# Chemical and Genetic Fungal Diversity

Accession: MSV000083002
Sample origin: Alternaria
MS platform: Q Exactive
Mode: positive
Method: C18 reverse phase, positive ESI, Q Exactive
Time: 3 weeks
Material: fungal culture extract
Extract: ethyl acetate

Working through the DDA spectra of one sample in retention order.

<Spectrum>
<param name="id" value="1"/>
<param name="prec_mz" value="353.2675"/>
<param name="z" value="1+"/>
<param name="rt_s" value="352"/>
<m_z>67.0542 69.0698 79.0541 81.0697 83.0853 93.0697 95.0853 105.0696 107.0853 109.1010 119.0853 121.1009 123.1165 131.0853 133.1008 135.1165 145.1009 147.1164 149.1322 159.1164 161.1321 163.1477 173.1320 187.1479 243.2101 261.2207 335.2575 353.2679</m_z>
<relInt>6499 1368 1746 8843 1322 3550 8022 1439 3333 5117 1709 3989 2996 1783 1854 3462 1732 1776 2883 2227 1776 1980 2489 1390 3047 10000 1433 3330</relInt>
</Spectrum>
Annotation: [M+H]+ of MG 18:3, C21H36O4.
Peaks: 67.0542: C5H7+ | 69.0698: C5H9+ | 79.0541: C6H7+ | 81.0697: C6H9+ | 83.0853: C6H11+ | 93.0697: C7H9+ | 95.0853: C7H11+ | 105.0696: C8H9+ | 107.0853: C8H11+ | 109.1010: C8H13+ | 119.0853: C9H11+ | 121.1009: C9H13+ | 123.1165: C9H15+ | 131.0853: C10H11+ | 133.1008: C10H13+ | 135.1165: C10H15+ | 145.1009: C11H13+ | 147.1164: C11H15+ | 149.1322: C11H17+ | 159.1164: C12H15+ | 161.1321: C12H17+ | 163.1477: C12H19+ | 173.1320: C13H17+ | 187.1479: C14H19+ | 243.2101: C18H27+ | 261.2207: C18H29O+ loss of C3H8O3 | 335.2575: C21H35O3+ loss of H2O | 353.2679: C21H37O4+ (precursor)

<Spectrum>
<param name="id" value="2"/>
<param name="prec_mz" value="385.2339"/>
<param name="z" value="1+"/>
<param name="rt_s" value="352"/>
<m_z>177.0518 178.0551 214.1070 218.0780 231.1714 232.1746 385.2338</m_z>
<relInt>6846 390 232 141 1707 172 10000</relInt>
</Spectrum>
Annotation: Ion C22H34NaO4+, likely [M+Na]+ of C22H34O4; structure open. Class: Prenol lipids.
Candidates for C22H34O4 [M+Na]+, with the chance of each: Bicycloalternarene 5, COC1CCC(=O)C(CC2C(C(C)=CCC=C(C)C)CCC2(C)O)=C1O (7%) | Tricycloalternarene 11b, COC1CCC2=C(CC3C(C(C)CCCC(C)CO)=CCC3(C)O2)C1=O (5%) | Tricycloalternarene 11a, COC1CCC(=O)C2=C1OC1(C)CC=C(C(C)CCCC(C)CO)C1C2 (3%) | something else (85%)
Peaks: 177.0518: C8H10NaO3+ | 231.1714: C14H24NaO+ | 385.2338: C22H34NaO4+ (precursor)

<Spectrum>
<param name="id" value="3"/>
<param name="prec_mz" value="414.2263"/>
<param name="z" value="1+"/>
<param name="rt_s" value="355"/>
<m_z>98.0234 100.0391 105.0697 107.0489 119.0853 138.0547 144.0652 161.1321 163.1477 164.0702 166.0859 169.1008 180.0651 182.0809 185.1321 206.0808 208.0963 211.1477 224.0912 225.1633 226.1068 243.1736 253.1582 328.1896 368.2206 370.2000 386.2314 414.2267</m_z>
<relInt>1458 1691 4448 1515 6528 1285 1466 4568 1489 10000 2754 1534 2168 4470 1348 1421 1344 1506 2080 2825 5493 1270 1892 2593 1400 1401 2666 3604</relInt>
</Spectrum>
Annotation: The ion is C24H32NO5+.
Peaks: 98.0234: C4H4NO2+ | 100.0391: C4H6NO2+ | 105.0697: C8H9+ | 107.0489: C7H7O+ | 119.0853: C9H11+ | 138.0547: C7H8NO2+ | 144.0652: C6H10NO3+ | 161.1321: C12H17+ | 163.1477: C12H19+ | 164.0702: C9H10NO2+ | 166.0859: C9H12NO2+ | 169.1008: C13H13+ | 180.0651: C9H10NO3+ | 182.0809: C9H12NO3+ | 185.1321: C14H17+ | 206.0808: C11H12NO3+ | 208.0963: C11H14NO3+ | 211.1477: C16H19+ | 224.0912: C11H14NO4+ | 225.1633: C17H21+ | 226.1068: C11H16NO4+ | 243.1736: C17H23O+ | 253.1582: C18H21O+ | 328.1896: C20H26NO3+ loss of C4H6O2 | 368.2206: C23H30NO3+ loss of CH2O2 | 370.2000: C22H28NO4+ loss of C2H4O | 386.2314: C23H32NO4+ loss of CO | 414.2267: C24H32NO5+ (precursor)

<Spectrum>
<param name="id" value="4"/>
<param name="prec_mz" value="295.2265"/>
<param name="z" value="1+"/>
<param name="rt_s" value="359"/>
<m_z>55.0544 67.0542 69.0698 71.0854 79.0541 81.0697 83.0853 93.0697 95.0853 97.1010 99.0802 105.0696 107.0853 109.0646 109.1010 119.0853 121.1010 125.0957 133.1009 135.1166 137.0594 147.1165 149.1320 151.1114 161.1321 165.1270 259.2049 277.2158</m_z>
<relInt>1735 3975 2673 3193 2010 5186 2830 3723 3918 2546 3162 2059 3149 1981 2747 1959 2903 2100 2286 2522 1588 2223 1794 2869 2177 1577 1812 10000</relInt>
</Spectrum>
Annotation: The ion is C18H31O3+.
Peaks: 55.0544: C4H7+ | 67.0542: C5H7+ | 69.0698: C5H9+ | 71.0854: C5H11+ | 79.0541: C6H7+ | 81.0697: C6H9+ | 83.0853: C6H11+ | 93.0697: C7H9+ | 95.0853: C7H11+ | 97.1010: C7H13+ | 99.0802: C6H11O+ | 105.0696: C8H9+ | 107.0853: C8H11+ | 109.0646: C7H9O+ | 109.1010: C8H13+ | 119.0853: C9H11+ | 121.1010: C9H13+ | 125.0957: C8H13O+ | 133.1009: C10H13+ | 135.1166: C10H15+ | 137.0594: C8H9O2+ | 147.1165: C11H15+ | 149.1320: C11H17+ | 151.1114: C10H15O+ | 161.1321: C12H17+ | 165.1270: C11H17O+ | 259.2049: C18H27O+ loss of 2 H2O | 277.2158: C18H29O2+ loss of H2O

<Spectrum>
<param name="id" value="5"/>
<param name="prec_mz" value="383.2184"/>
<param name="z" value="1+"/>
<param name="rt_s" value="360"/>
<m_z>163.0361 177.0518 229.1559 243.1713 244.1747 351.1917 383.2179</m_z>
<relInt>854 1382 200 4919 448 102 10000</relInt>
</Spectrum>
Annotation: Ion C22H32NaO4+, likely [M+Na]+ of C22H32O4; structure open.
Candidates for C22H32O4 [M+Na]+, with the chance of each: BCA 5, COC1CCC(=O)C(CC2C(C(C)=CCC=C(C)C)=CCC2(C)O)=C1O (8%) | Tricycloalternarene 10b, COC1CCC2=C(CC3C(C(C)CCC=C(C)CO)=CCC3(C)O2)C1=O (6%) | something else (86%)
Peaks: 163.0361: C7H8NaO3+ | 177.0518: C8H10NaO3+ | 229.1559: C14H22NaO+ | 243.1713: C15H24NaO+ | 383.2179: C22H32NaO4+ (precursor)

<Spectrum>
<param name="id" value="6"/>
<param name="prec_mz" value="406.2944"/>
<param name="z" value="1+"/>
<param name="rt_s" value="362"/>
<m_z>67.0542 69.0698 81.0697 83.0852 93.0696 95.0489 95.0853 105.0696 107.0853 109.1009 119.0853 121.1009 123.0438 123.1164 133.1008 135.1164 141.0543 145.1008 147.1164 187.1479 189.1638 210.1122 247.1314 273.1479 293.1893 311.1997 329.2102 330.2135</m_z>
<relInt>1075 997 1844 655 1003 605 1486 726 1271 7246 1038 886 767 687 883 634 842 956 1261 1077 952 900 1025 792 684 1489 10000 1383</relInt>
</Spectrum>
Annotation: Tentative composition C24H40NO4+.
Peaks: 67.0542: C5H7+ | 69.0698: C5H9+ | 81.0697: C6H9+ | 83.0852: C6H11+ | 93.0696: C7H9+ | 95.0489: C6H7O+ | 95.0853: C7H11+ | 105.0696: C8H9+ | 107.0853: C8H11+ | 109.1009: C8H13+ | 119.0853: C9H11+ | 121.1009: C9H13+ | 123.0438: C7H7O2+ | 123.1164: C9H15+ | 133.1008: C10H13+ | 135.1164: C10H15+ | 141.0543: C7H9O3+ | 145.1008: C11H13+ | 147.1164: C11H15+ | 187.1479: C14H19+ | 189.1638: C14H21+ | 210.1122: C11H16NO3+ | 247.1314: C15H19O3+ | 293.1893: C21H25O+ | 311.1997: C21H27O2+ loss of C3H13NO2 | 329.2102: C21H29O3+ loss of C3H11NO

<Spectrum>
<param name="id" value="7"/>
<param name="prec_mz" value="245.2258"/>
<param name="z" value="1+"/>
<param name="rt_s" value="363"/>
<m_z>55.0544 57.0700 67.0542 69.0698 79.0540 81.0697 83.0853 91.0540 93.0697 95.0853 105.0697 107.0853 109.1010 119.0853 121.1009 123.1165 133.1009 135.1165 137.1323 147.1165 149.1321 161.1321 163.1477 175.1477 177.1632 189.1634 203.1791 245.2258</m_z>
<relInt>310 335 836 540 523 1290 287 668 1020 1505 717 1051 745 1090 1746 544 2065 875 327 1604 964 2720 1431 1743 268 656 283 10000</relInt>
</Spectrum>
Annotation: The ion is C18H29+.
Peaks: 55.0544: C4H7+ | 57.0700: C4H9+ | 67.0542: C5H7+ | 69.0698: C5H9+ | 79.0540: C6H7+ | 81.0697: C6H9+ | 83.0853: C6H11+ | 91.0540: C7H7+ | 93.0697: C7H9+ | 95.0853: C7H11+ | 105.0697: C8H9+ | 107.0853: C8H11+ | 109.1010: C8H13+ | 119.0853: C9H11+ | 121.1009: C9H13+ | 123.1165: C9H15+ | 133.1009: C10H13+ | 135.1165: C10H15+ | 137.1323: C10H17+ | 147.1165: C11H15+ loss of C7H14 | 149.1321: C11H17+ loss of C7H12 | 161.1321: C12H17+ loss of C6H12 | 163.1477: C12H19+ loss of C6H10 | 175.1477: C13H19+ loss of C5H10 | 177.1632: C13H21+ loss of C5H8 | 189.1634: C14H21+ loss of C4H8 | 203.1791: C15H23+ loss of C3H6 | 245.2258: C18H29+ (precursor)

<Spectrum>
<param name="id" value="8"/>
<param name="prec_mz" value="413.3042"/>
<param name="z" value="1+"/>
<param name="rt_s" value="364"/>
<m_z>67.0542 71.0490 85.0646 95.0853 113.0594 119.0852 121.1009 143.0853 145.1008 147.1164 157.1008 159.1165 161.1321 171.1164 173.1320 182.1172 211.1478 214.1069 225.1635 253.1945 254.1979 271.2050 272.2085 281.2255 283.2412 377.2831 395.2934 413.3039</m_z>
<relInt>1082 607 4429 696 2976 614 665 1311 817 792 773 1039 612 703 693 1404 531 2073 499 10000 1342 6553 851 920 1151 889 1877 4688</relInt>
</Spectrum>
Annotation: The ion is C27H41O3+.
Peaks: 67.0542: C5H7+ | 71.0490: C4H7O+ | 85.0646: C5H9O+ | 95.0853: C7H11+ | 113.0594: C6H9O2+ | 119.0852: C9H11+ | 121.1009: C9H13+ | 143.0853: C11H11+ | 145.1008: C11H13+ | 147.1164: C11H15+ | 157.1008: C12H13+ | 159.1165: C12H15+ | 161.1321: C12H17+ | 171.1164: C13H15+ | 173.1320: C13H17+ | 211.1478: C16H19+ | 225.1635: C17H21+ | 253.1945: C19H25+ | 271.2050: C19H27O+ | 281.2255: C21H29+ | 283.2412: C21H31+ | 377.2831: C27H37O+ loss of 2 H2O | 395.2934: C27H39O2+ loss of H2O | 413.3039: C27H41O3+ (precursor)

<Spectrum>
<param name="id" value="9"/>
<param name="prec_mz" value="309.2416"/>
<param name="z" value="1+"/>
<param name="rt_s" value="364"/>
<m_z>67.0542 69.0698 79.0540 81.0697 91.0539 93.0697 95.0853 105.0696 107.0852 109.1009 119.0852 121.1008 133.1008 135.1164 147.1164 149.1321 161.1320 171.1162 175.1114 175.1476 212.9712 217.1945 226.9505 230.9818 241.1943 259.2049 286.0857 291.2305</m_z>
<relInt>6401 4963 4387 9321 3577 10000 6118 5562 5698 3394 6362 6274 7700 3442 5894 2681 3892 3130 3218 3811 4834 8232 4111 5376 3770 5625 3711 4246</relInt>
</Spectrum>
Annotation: The ion is C19H33O3+.
Peaks: 67.0542: C5H7+ | 69.0698: C5H9+ | 79.0540: C6H7+ | 81.0697: C6H9+ | 91.0539: C7H7+ | 93.0697: C7H9+ | 95.0853: C7H11+ | 105.0696: C8H9+ | 107.0852: C8H11+ | 109.1009: C8H13+ | 119.0852: C9H11+ | 121.1008: C9H13+ | 133.1008: C10H13+ | 135.1164: C10H15+ | 147.1164: C11H15+ | 149.1321: C11H17+ | 161.1320: C12H17+ | 175.1476: C13H19+ | 217.1945: C16H25+ loss of C3H8O3 | 241.1943: C18H25+ loss of CH8O3 | 259.2049: C18H27O+ loss of CH6O2 | 291.2305: C19H31O2+ loss of H2O

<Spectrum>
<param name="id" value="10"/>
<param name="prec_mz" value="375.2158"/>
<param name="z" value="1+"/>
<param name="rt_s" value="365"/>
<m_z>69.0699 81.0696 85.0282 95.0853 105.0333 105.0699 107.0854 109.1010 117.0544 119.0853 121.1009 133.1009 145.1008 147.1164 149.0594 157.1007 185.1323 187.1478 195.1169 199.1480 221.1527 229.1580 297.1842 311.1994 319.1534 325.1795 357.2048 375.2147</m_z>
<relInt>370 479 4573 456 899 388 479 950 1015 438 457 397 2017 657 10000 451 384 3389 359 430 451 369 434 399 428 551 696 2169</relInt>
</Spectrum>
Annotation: The ion is C22H31O5+.
Peaks: 81.0696: C6H9+ | 85.0282: C4H5O2+ | 95.0853: C7H11+ | 105.0333: C7H5O+ | 107.0854: C8H11+ | 109.1010: C8H13+ | 117.0544: C5H9O3+ | 119.0853: C9H11+ | 121.1009: C9H13+ | 145.1008: C11H13+ | 147.1164: C11H15+ | 149.0594: C9H9O2+ | 157.1007: C12H13+ | 187.1478: C14H19+ | 199.1480: C15H19+ | 221.1527: C14H21O2+ | 297.1842: C20H25O2+ loss of C2H6O3 | 319.1534: C18H23O5+ loss of C4H8 | 325.1795: C21H25O3+ loss of CH6O2 | 357.2048: C22H29O4+ loss of H2O | 375.2147: C22H31O5+ (precursor)

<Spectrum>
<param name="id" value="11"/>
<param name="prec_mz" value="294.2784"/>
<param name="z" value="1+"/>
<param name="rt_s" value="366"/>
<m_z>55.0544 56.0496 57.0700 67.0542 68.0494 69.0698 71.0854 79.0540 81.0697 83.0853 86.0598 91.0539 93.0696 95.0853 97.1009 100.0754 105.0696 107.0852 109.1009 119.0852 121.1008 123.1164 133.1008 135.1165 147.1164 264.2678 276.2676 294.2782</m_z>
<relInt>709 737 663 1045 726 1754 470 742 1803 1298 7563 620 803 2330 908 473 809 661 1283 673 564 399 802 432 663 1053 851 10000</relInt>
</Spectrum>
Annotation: The ion is C19H36NO+.
Peaks: 55.0544: C4H7+ | 56.0496: C3H6N+ | 57.0700: C4H9+ | 67.0542: C5H7+ | 68.0494: C4H6N+ | 69.0698: C5H9+ | 71.0854: C5H11+ | 79.0540: C6H7+ | 81.0697: C6H9+ | 83.0853: C6H11+ | 86.0598: C4H8NO+ | 91.0539: C7H7+ | 93.0696: C7H9+ | 95.0853: C7H11+ | 97.1009: C7H13+ | 100.0754: C5H10NO+ | 105.0696: C8H9+ | 107.0852: C8H11+ | 109.1009: C8H13+ | 119.0852: C9H11+ | 121.1008: C9H13+ | 123.1164: C9H15+ | 133.1008: C10H13+ | 135.1165: C10H15+ | 147.1164: C11H15+ | 264.2678: C18H34N+ loss of CH2O | 276.2676: C19H34N+ loss of H2O | 294.2782: C19H36NO+ (precursor)

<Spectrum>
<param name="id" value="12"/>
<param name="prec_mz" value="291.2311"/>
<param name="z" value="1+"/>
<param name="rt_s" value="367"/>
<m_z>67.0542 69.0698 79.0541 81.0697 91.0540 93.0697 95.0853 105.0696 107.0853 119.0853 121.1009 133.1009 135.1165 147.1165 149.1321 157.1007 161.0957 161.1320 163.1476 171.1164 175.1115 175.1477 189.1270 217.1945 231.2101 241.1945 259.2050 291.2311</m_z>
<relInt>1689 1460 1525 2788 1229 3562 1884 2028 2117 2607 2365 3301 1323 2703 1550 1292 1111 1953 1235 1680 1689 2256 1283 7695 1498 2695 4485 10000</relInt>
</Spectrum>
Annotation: The ion is C19H31O2+.
Peaks: 67.0542: C5H7+ | 69.0698: C5H9+ | 79.0541: C6H7+ | 81.0697: C6H9+ | 91.0540: C7H7+ | 93.0697: C7H9+ | 95.0853: C7H11+ | 105.0696: C8H9+ | 107.0853: C8H11+ | 119.0853: C9H11+ | 121.1009: C9H13+ | 133.1009: C10H13+ | 135.1165: C10H15+ | 147.1165: C11H15+ | 149.1321: C11H17+ | 157.1007: C12H13+ | 161.0957: C11H13O+ | 161.1320: C12H17+ | 163.1476: C12H19+ | 175.1115: C12H15O+ | 175.1477: C13H19+ | 189.1270: C13H17O+ | 217.1945: C16H25+ loss of C3H6O2 | 231.2101: C17H27+ loss of C2H4O2 | 241.1945: C18H25+ loss of CH6O2 | 259.2050: C18H27O+ loss of CH4O | 291.2311: C19H31O2+ (precursor)
